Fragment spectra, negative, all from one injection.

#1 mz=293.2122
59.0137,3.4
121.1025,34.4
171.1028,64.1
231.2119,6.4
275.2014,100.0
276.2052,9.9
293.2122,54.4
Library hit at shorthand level: FA 18:3;O | C18H30O3 | [M-H]-. (fatty acid). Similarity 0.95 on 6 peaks. CE 27.5.
Assigned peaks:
  m/z 293.2122 C18H29O3- (precursor)
  m/z 275.2014 C18H27O2-
  m/z 231.2119 C17H27-
  m/z 171.1028 C9H15O3-
  m/z 121.1025 C9H13-
  m/z 59.0137 C2H3O2-

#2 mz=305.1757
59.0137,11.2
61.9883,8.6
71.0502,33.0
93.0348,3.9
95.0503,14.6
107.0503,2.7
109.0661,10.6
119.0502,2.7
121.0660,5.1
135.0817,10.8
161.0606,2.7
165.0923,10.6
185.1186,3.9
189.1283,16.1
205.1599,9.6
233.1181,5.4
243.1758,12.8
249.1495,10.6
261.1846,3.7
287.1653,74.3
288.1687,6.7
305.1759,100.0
Ion formula C18H25O4-; adduct and structure open. CE 27.5.
Assigned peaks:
  m/z 305.1759 C18H25O4- (precursor)
  m/z 287.1653 C18H23O3-
  m/z 249.1495 C15H21O3-
  m/z 243.1758 C17H23O-
  m/z 233.1181 C14H17O3-
  m/z 205.1599 C14H21O-
  m/z 189.1283 C13H17O-
  m/z 185.1186 C10H17O3-
  m/z 165.0923 C10H13O2-
  m/z 135.0817 C9H11O-
  m/z 121.0660 C8H9O-
  m/z 109.0661 C7H9O-
  m/z 95.0503 C6H7O-
  m/z 93.0348 C6H5O-
  m/z 71.0502 C4H7O-
  m/z 59.0137 C2H3O2-

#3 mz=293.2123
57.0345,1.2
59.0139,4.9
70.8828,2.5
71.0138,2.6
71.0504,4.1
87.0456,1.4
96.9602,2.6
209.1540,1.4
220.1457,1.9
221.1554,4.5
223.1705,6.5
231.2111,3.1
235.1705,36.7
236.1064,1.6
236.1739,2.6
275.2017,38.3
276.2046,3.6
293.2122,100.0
Ion formula C18H29O3-; adduct and structure open. Class: Fatty Acyls. CE 27.5.
Assigned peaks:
  m/z 293.2122 C18H29O3- (precursor)
  m/z 275.2017 C18H27O2-
  m/z 235.1705 C15H23O2-
  m/z 231.2111 C17H27-
  m/z 223.1705 C14H23O2-
  m/z 221.1554 C14H21O2-
  m/z 71.0504 C4H7O-
  m/z 71.0138 C3H3O2-
  m/z 59.0139 C2H3O2-

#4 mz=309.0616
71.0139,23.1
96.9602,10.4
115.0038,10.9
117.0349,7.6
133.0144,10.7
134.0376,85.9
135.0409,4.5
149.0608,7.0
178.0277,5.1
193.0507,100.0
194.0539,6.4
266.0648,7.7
Putatively feruloyl malate (C14H14O8, [M-H]-): c1(O)ccc(C=CC(=O)OC(CC(=O)O)C(=O)O)cc1OC. Belongs to Cinnamic acids and derivatives. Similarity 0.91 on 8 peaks. CE 27.5.
Assigned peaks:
  m/z 193.0507 C10H9O4- (*OC(=O)C=Cc1ccc(O)c(OC)c1)
  m/z 149.0608 C9H9O2- (*C=Cc1ccc(O)c(OC)c1)
  m/z 134.0376 C8H6O2-•
  m/z 133.0144 C4H5O5- (*OC(CC(=O)O)C(=O)O)
  m/z 117.0349 C8H5O-
  m/z 115.0038 C4H3O4- (*C(CC(=O)O)C(=O)O)
  m/z 71.0139 C3H3O2-

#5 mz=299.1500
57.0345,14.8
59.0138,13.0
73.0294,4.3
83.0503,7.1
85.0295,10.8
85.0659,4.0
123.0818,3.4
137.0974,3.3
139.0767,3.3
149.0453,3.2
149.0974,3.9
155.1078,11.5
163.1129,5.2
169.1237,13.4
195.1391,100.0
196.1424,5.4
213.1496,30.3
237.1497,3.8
Likely formula C15H24O6 ([M-H]-, ion C15H23O6-). CE 27.5.
Assigned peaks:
  m/z 213.1496 C12H21O3-
  m/z 195.1391 C12H19O2-
  m/z 169.1237 C10H17O2-
  m/z 163.1129 C11H15O-
  m/z 155.1078 C9H15O2-
  m/z 85.0659 C5H9O-
  m/z 85.0295 C4H5O2-
  m/z 83.0503 C5H7O-
  m/z 73.0294 C3H5O2-
  m/z 59.0138 C2H3O2-
  m/z 57.0345 C3H5O-

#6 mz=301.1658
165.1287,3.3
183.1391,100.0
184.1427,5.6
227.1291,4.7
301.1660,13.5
Likely formula C15H26O6 ([M-H]-, ion C15H25O6-). CE 27.5.
Assigned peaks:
  m/z 301.1660 C15H25O6- (precursor)
  m/z 227.1291 C12H19O4-
  m/z 183.1391 C11H19O2-

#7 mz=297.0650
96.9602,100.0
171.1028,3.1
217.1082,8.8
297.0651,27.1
Likely formula C10H18O8S ([M-H]-, ion C10H17O8S-). CE 27.5.
Assigned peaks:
  m/z 297.0651 C10H17O8S- (precursor)
  m/z 217.1082 C10H17O5-
  m/z 96.9602 HO4S-

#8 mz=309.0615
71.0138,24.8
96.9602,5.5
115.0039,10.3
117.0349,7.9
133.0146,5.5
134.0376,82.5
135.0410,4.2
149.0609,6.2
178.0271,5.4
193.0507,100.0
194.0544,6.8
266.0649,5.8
Putatively feruloyl malate (C14H14O8, [M-H]-): COc1cc(C=CC(=O)OC(CC(=O)O)C(=O)O)ccc1O. (Phenylpropanoids and polyketides > Cinnamic acids and derivatives). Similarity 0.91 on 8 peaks. CE 27.5.
Assigned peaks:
  m/z 193.0507 C10H9O4- (*OC(=O)C=Cc1ccc(O)c(OC)c1)
  m/z 149.0609 C9H9O2- (*C=Cc1ccc(O)c(OC)c1)
  m/z 134.0376 C8H6O2-•
  m/z 133.0146 C4H5O5- (*OC(CC(=O)O)C(=O)O)
  m/z 117.0349 C8H5O-
  m/z 115.0039 C4H3O4- (*C(CC(=O)O)C(=O)O)
  m/z 71.0138 C3H3O2-

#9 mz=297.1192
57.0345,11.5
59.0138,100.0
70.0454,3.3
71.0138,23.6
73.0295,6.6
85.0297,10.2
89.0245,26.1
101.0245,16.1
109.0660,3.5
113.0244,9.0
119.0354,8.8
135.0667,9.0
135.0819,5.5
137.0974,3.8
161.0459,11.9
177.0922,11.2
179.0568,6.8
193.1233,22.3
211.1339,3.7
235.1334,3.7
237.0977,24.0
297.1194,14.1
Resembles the [M-H]- spectrum of maltitol (OCC(O)C(O)C(OC1OC(CO)C(O)C(O)C1O)C(O)CO, m/z 343.1246); the precursor differs by -CH2O2. So [M-H]- of C11H22O9. The scaffold is a hypothesis. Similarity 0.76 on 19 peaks. CE 27.5.
Assigned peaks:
  m/z 297.1194 C11H21O9- (precursor)
  m/z 179.0568 C6H11O6-
  m/z 161.0459 C6H9O5-
  m/z 135.0667 C5H11O4-
  m/z 119.0354 C4H7O4-
  m/z 113.0244 C5H5O3-
  m/z 101.0245 C4H5O3-
  m/z 89.0245 C3H5O3-
  m/z 85.0297 C4H5O2-
  m/z 73.0295 C3H5O2-
  m/z 71.0138 C3H3O2-
  m/z 59.0138 C2H3O2-
  m/z 57.0345 C3H5O-

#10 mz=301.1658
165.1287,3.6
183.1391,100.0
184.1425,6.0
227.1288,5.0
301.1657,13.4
Likely formula C15H26O6 ([M-H]-, ion C15H25O6-). CE 27.5.
Assigned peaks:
  m/z 301.1657 C15H25O6- (precursor)
  m/z 227.1288 C12H19O4-
  m/z 183.1391 C11H19O2-

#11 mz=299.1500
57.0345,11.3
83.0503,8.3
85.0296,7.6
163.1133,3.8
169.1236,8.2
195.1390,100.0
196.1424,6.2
Likely formula C15H24O6 ([M-H]-, ion C15H23O6-). CE 27.5.
Assigned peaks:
  m/z 195.1390 C12H19O2-
  m/z 169.1236 C10H17O2-
  m/z 85.0296 C4H5O2-
  m/z 83.0503 C5H7O-
  m/z 57.0345 C3H5O-

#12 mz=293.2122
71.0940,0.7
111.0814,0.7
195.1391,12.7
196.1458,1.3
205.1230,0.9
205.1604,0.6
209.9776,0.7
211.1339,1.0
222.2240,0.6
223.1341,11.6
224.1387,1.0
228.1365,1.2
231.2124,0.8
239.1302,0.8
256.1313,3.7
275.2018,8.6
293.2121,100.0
Ion formula C18H29O3-; adduct and structure open. Class: Fatty Acyls. CE 27.5.
Assigned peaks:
  m/z 293.2121 C18H29O3- (precursor)
  m/z 275.2018 C18H27O2-
  m/z 231.2124 C17H27-
  m/z 223.1341 C13H19O3-
  m/z 211.1339 C12H19O3-
  m/z 205.1604 C14H21O-
  m/z 205.1230 C13H17O2-
  m/z 195.1391 C12H19O2-
  m/z 111.0814 C7H11O-

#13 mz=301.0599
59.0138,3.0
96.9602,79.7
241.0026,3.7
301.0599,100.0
Likely formula C9H18O9S ([M-H]-, ion C9H17O9S-). Class: Organooxygen compounds. CE 27.5.
Assigned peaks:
  m/z 301.0599 C9H17O9S- (precursor)
  m/z 241.0026 C6H9O8S-
  m/z 96.9602 HO4S-

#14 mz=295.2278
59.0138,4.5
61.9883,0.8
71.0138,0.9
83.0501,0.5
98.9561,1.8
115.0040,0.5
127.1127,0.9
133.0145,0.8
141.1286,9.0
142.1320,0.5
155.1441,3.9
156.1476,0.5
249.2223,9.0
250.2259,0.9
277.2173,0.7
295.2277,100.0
[M-H]- of C18H32O3. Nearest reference: FA 18:2;O; the fit is partial. Belongs to fatty acid. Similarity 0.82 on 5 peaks. CE 27.5.
Assigned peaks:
  m/z 295.2277 C18H31O3- (precursor)
  m/z 277.2173 C18H29O2-
  m/z 249.2223 C17H29O-
  m/z 155.1441 C10H19O-
  m/z 141.1286 C9H17O-
  m/z 127.1127 C8H15O-

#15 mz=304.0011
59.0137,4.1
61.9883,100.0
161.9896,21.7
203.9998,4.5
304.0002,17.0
No annotation. CE 27.5.

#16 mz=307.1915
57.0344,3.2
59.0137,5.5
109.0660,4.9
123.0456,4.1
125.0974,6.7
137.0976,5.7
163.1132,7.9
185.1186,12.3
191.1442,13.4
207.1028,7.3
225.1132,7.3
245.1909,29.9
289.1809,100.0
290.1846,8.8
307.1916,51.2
Ion formula C18H27O4-; adduct and structure open. CE 27.5.
Assigned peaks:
  m/z 307.1916 C18H27O4- (precursor)
  m/z 289.1809 C18H25O3-
  m/z 245.1909 C17H25O-
  m/z 225.1132 C12H17O4-
  m/z 207.1028 C12H15O3-
  m/z 191.1442 C13H19O-
  m/z 185.1186 C10H17O3-
  m/z 163.1132 C11H15O-
  m/z 137.0976 C9H13O-
  m/z 125.0974 C8H13O-
  m/z 123.0456 C7H7O2-
  m/z 109.0660 C7H9O-
  m/z 59.0137 C2H3O2-

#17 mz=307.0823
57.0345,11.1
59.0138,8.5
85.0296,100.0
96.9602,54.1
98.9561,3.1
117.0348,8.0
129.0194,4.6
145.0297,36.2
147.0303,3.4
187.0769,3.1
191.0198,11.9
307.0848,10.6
Likely formula C15H16O7 ([M-H]-, ion C15H15O7-). CE 27.5.
Assigned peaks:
  m/z 307.0848 C15H15O7- (precursor)
  m/z 191.0198 C6H7O7-
  m/z 145.0297 C9H5O2-
  m/z 129.0194 C5H5O4-
  m/z 117.0348 C8H5O-
  m/z 85.0296 C4H5O2-
  m/z 59.0138 C2H3O2-
  m/z 57.0345 C3H5O-
Structure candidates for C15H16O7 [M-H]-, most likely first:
  COC(=O)C(CCC(=O)O)OC(=O)C=Cc1ccc(O)cc1 (in silico) 0.09
  COC(=O)CCC(OC(=O)C=Cc1ccc(O)cc1)C(=O)O (in silico) 0.04
  other 0.87

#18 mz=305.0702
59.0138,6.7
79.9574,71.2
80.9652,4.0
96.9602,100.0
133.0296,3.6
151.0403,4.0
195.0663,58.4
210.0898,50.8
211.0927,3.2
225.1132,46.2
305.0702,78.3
Likely formula C12H18O7S ([M-H]-, ion C12H17O7S-). CE 27.5.
Assigned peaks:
  m/z 305.0702 C12H17O7S- (precursor)
  m/z 225.1132 C12H17O4-
  m/z 210.0898 C11H14O4-•
  m/z 195.0663 C10H11O4-
  m/z 151.0403 C8H7O3-
  m/z 96.9602 HO4S-
  m/z 80.9652 HO3S-
  m/z 59.0138 C2H3O2-
Structure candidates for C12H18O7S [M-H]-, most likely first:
  COc1cc(CCC(C)O)cc(OC)c1OS(=O)(=O)O (in silico) 0.13
  COc1cc(CCCCO)cc(OC)c1OS(=O)(=O)O (in silico) 0.03
  COc1cc(CCC(C)OS(=O)(=O)O)cc(OC)c1O (in silico) 0.03
  other 0.81

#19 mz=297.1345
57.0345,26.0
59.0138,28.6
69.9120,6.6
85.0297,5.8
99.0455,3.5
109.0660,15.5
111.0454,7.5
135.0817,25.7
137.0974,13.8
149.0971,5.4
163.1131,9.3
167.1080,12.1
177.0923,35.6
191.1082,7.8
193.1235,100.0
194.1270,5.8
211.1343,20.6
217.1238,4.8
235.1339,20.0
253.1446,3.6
Likely formula C15H22O6 ([M-H]-, ion C15H21O6-). CE 27.5.
Assigned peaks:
  m/z 235.1339 C14H19O3-
  m/z 217.1238 C14H17O2-
  m/z 211.1343 C12H19O3-
  m/z 193.1235 C12H17O2-
  m/z 191.1082 C12H15O2-
  m/z 177.0923 C11H13O2-
  m/z 167.1080 C10H15O2-
  m/z 163.1131 C11H15O-
  m/z 149.0971 C10H13O-
  m/z 137.0974 C9H13O-
  m/z 135.0817 C9H11O-
  m/z 111.0454 C6H7O2-
  m/z 109.0660 C7H9O-
  m/z 85.0297 C4H5O2-
  m/z 59.0138 C2H3O2-
  m/z 57.0345 C3H5O-

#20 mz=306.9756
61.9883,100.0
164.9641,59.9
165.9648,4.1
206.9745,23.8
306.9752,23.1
No confident match or formula. CE 27.5.

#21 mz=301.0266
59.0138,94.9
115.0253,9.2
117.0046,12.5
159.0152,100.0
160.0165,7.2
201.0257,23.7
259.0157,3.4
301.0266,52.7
No annotation. CE 27.5.

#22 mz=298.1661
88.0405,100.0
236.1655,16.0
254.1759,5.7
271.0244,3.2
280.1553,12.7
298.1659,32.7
Likely formula C15H25NO5 ([M-H]-, ion C15H24NO5-). Class: Carboxylic acids and derivatives. CE 27.5.
Assigned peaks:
  m/z 298.1659 C15H24NO5- (precursor)
  m/z 280.1553 C15H22NO4-
  m/z 254.1759 C14H24NO3-
  m/z 236.1655 C14H22NO2-
  m/z 88.0405 C3H6NO2-
Structure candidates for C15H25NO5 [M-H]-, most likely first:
  CC(NC(=O)CCCCCCCC1CCC(=O)O1)C(=O)O (in silico) 0.13
  other 0.87

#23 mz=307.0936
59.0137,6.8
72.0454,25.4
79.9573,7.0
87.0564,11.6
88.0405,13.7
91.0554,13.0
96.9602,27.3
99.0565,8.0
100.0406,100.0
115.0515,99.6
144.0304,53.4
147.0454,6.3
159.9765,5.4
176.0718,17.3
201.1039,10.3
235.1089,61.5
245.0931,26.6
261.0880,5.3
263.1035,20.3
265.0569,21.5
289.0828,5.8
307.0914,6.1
Ion formula C14H15N2O6-; adduct and structure open. Class: Carboxylic acids and derivatives. CE 27.5.
Assigned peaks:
  m/z 307.0914 C14H15N2O6- (precursor)
  m/z 289.0828 C14H13N2O5-
  m/z 263.1035 C13H15N2O4-
  m/z 261.0880 C13H13N2O4-
  m/z 245.0931 C13H13N2O3-
  m/z 235.1089 C12H15N2O3-
  m/z 201.1039 C12H13N2O-
  m/z 176.0718 C10H10NO2-
  m/z 147.0454 C9H7O2-
  m/z 144.0304 C5H6NO4-
  m/z 115.0515 C4H7N2O2-
  m/z 100.0406 C4H6NO2-
  m/z 99.0565 C4H7N2O-
  m/z 91.0554 C7H7-
  m/z 88.0405 C3H6NO2-
  m/z 87.0564 C3H7N2O-
  m/z 72.0454 C3H6NO-
  m/z 59.0137 C2H3O2-

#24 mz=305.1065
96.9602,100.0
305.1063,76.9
Likely formula C13H22O6S ([M-H]-, ion C13H21O6S-). CE 27.5.
Assigned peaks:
  m/z 305.1063 C13H21O6S- (precursor)
  m/z 96.9602 HO4S-

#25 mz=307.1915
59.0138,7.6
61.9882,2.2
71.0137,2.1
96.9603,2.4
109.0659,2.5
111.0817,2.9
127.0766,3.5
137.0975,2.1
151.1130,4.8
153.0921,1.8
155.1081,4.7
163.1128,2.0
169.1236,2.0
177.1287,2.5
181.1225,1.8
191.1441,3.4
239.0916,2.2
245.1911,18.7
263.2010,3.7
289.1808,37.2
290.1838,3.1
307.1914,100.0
Ion formula C18H27O4-; adduct and structure open. CE 27.5.
Assigned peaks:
  m/z 307.1914 C18H27O4- (precursor)
  m/z 289.1808 C18H25O3-
  m/z 263.2010 C17H27O2-
  m/z 245.1911 C17H25O-
  m/z 191.1441 C13H19O-
  m/z 177.1287 C12H17O-
  m/z 169.1236 C10H17O2-
  m/z 163.1128 C11H15O-
  m/z 155.1081 C9H15O2-
  m/z 153.0921 C9H13O2-
  m/z 151.1130 C10H15O-
  m/z 137.0975 C9H13O-
  m/z 127.0766 C7H11O2-
  m/z 111.0817 C7H11O-
  m/z 109.0659 C7H9O-
  m/z 71.0137 C3H3O2-
  m/z 59.0138 C2H3O2-

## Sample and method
Source given for the study: Pithecellobium dulce
MS platform: Q Exactive
Study: Reference metabolome of Pithecellobium dulce, several tissues, redundant spectra removed
